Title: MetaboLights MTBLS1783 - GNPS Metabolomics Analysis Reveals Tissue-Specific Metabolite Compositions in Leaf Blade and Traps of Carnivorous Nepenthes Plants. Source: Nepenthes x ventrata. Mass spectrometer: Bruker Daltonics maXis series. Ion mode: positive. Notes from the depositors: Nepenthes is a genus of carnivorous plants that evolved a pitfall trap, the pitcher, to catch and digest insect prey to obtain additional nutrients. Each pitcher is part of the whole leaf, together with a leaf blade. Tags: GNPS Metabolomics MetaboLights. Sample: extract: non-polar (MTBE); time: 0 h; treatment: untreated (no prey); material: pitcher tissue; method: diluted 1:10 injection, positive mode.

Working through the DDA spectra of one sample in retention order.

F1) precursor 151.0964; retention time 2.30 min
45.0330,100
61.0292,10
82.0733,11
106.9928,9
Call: Likely formula C6H14O4 ([M+H]+, ion C6H15O4+). (p = 0.92).
Candidates for C6H14O4 [M+H]+, with the chance of each: Triethylene glycol, OCCOCCOCCO, p=28%; none of these, p=72%
Peak formulas, by exact mass: 45.0330: C2H5O+; 61.0292: C2H5O2+ (loss of C4H10O2)

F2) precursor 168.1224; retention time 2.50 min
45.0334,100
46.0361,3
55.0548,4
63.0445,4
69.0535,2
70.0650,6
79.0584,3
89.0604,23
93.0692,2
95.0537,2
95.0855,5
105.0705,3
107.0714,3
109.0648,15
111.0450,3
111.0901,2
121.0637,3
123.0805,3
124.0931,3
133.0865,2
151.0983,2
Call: Ion formula C6H18NO4+; adduct and structure open. This ion alone may not settle the call. (p = 0.98).
Peak formulas, by exact mass: 45.0334: C2H5O+; 63.0445: C2H7O2+; 89.0604: C4H9O2+ (loss of C2H9NO2)

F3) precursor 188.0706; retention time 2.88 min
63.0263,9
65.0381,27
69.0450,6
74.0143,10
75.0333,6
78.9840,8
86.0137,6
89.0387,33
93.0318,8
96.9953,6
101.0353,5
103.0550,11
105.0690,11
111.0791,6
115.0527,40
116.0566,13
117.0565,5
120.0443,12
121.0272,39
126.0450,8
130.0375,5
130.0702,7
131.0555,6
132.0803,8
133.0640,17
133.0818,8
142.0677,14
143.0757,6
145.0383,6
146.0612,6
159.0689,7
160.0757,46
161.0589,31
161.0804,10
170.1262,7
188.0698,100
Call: Ion formula C11H10NO2+; adduct and structure open. (p = 0.99).
Peak formulas, by exact mass: 65.0381: C5H5+; 89.0387: C7H5+ (loss of C4H5NO2); 103.0550: C8H7+ (loss of C3H3NO2); 105.0690: C8H9+ (loss of C3HNO2); 120.0443: C7H6NO+ (loss of C4H4O); 121.0272: C7H5O2+ (loss of C4H5N); 126.0450: C10H6+•; 132.0803: C9H10N+ (loss of C2O2); 133.0640: C9H9O+ (loss of C2HNO); 160.0757: C10H10NO+ (loss of CO); 161.0589: C10H9O2+ (loss of HCN); 188.0698: C11H10NO2+ precursor

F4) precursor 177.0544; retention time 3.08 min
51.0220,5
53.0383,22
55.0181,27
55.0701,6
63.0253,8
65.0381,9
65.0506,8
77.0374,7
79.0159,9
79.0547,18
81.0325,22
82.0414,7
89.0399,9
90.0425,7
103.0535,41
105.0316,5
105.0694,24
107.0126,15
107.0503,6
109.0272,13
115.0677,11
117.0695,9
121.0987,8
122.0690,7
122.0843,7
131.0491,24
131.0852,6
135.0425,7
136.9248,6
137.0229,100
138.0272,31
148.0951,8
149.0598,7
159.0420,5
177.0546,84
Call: Likely formula C10H8O3 ([M+H]+, ion C10H9O3+). (p = 0.91).
Candidates for C10H8O3 [M+H]+, with the chance of each: 5-hydroxy-2-methylchromone, Cc1cc(=O)c2c(O)cccc2o1, p=16%; 8-Hydroxy-2-methyl-4H-1-benzopyran-4-one, Cc1cc(=O)c2cccc(O)c2o1, p=5%; 7-Hydroxy-2-methyl-4H-chromen-4-one, Cc1cc(=O)c2ccc(O)cc2o1, p=4%; none of these, p=75%
Peak formulas, by exact mass: 51.0220: C4H3+; 53.0383: C4H5+; 55.0181: C3H3O+; 65.0381: C5H5+; 77.0374: C6H5+; 79.0547: C6H7+ (loss of C4H2O3); 81.0325: C5H5O+ (loss of C5H4O2); 103.0535: C8H7+ (loss of C2H2O3); 105.0694: C8H9+ (loss of C2O3); 109.0272: C6H5O2+ (loss of C4H4O); 131.0491: C9H7O+ (loss of CH2O2); 137.0229: C7H5O3+ (loss of C3H4); 149.0598: C9H9O2+ (loss of CO); 177.0546: C10H9O3+ precursor

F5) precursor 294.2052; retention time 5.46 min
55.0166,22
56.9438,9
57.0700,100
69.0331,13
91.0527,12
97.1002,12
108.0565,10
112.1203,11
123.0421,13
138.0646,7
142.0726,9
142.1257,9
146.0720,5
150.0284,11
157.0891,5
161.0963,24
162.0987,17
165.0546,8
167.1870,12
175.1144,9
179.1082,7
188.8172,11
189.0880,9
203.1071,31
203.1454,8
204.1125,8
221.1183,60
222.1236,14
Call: Ion formula C17H28NO3+; adduct and structure open. (p = 1.00).
Peak formulas, by exact mass: 55.0166: C3H3O+; 57.0700: C4H9+; 69.0331: C4H5O+; 97.1002: C7H13+; 108.0565: C7H8O+•; 161.0963: C11H13O+; 165.0546: C9H9O3+; 221.1183: C13H17O3+ (loss of C4H11N)

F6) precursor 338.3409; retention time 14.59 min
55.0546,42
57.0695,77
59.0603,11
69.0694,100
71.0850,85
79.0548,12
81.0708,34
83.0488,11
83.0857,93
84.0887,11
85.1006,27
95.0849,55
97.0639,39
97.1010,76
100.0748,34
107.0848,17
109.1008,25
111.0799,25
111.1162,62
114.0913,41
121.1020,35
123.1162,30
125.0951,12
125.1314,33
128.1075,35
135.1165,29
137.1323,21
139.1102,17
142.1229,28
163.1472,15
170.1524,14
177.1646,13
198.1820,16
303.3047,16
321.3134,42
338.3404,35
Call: Lipid FA 22:1 amide (C22H43NO, [M+H]+); chains and positions are not fixed. (p = 0.91).
Peak formulas, by exact mass: 55.0546: C4H7+; 57.0695: C4H9+; 69.0694: C5H9+; 71.0850: C5H11+; 79.0548: C6H7+; 81.0708: C6H9+; 83.0488: C5H7O+; 83.0857: C6H11+; 85.1006: C6H13+; 95.0849: C7H11+; 97.0639: C6H9O+; 97.1010: C7H13+; 100.0748: C5H10NO+; 107.0848: C8H11+; 109.1008: C8H13+; 111.0799: C7H11O+; 111.1162: C8H15+; 114.0913: C6H12NO+; 121.1020: C9H13+; 123.1162: C9H15+; 125.0951: C8H13O+; 125.1314: C9H17+; 128.1075: C7H14NO+; 135.1165: C10H15+; 137.1323: C10H17+; 142.1229: C8H16NO+; 163.1472: C12H19+; 170.1524: C10H20NO+; 177.1646: C13H21+; 303.3047: C22H39+ (loss of H2O + NH3); 321.3134: C22H41O+ (loss of NH3); 338.3404: C22H44NO+ precursor

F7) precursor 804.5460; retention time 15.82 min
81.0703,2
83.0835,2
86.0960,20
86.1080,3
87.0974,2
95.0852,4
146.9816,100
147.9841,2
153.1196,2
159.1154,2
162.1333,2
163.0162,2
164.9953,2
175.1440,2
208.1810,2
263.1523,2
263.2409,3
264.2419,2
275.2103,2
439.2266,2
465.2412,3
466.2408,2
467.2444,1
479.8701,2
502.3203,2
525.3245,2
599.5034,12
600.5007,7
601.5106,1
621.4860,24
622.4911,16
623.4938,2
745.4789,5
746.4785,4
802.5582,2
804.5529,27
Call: Likely formula C44H80NO8P ([M+Na]+, ion C44H80NNaO8P+). Class: Glycerophospholipids. (p = 0.91).
Peak formulas, by exact mass: 86.0960: C5H12N+; 146.9816: C2H5NaO4P+; 600.5007: C38H66NO4+; 745.4789: C41H71NaO8P+ (loss of C3H9N); 804.5529: C44H80NNaO8P+ precursor

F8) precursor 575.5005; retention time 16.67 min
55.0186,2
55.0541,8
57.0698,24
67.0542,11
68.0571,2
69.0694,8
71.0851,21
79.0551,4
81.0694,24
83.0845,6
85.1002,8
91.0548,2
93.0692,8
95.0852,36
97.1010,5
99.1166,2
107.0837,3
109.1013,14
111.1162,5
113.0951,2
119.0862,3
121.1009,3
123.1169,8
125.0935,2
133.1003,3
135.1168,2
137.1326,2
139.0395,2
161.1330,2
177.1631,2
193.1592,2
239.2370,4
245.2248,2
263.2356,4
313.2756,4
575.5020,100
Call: Ion formula C37H67O4+; adduct and structure open. (p = 1.00).
Peak formulas, by exact mass: 55.0186: C3H3O+; 55.0541: C4H7+; 57.0698: C4H9+; 67.0542: C5H7+; 69.0694: C5H9+; 71.0851: C5H11+; 79.0551: C6H7+; 81.0694: C6H9+; 83.0845: C6H11+; 85.1002: C6H13+; 91.0548: C7H7+; 93.0692: C7H9+; 95.0852: C7H11+; 97.1010: C7H13+; 99.1166: C7H15+; 109.1013: C8H13+; 111.1162: C8H15+; 113.0951: C7H13O+; 119.0862: C9H11+; 121.1009: C9H13+; 123.1169: C9H15+; 133.1003: C10H13+; 135.1168: C10H15+; 137.1326: C10H17+; 139.0395: C7H7O3+; 161.1330: C12H17+; 177.1631: C13H21+; 193.1592: C13H21O+; 239.2370: C16H31O+; 245.2248: C18H29+; 263.2356: C18H31O+; 575.5020: C37H67O4+ precursor

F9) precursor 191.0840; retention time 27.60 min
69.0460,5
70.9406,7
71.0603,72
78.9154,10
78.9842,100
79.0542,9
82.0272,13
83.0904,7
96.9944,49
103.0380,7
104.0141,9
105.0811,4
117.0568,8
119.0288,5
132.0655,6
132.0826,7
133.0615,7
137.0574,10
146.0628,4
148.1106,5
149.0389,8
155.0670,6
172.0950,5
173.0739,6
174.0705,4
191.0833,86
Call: Ion formula C7H15N2O2S+; adduct and structure open. This ion alone may not settle the call. (p = 0.94).
Peak formulas, by exact mass: 71.0603: C3H7N2+; 78.9842: CH3O2S+; 79.0542: C6H7+; 146.0628: C6H12NOS+ (loss of CH3NO); 173.0739: C7H13N2OS+ (loss of H2O); 191.0833: C7H15N2O2S+ precursor
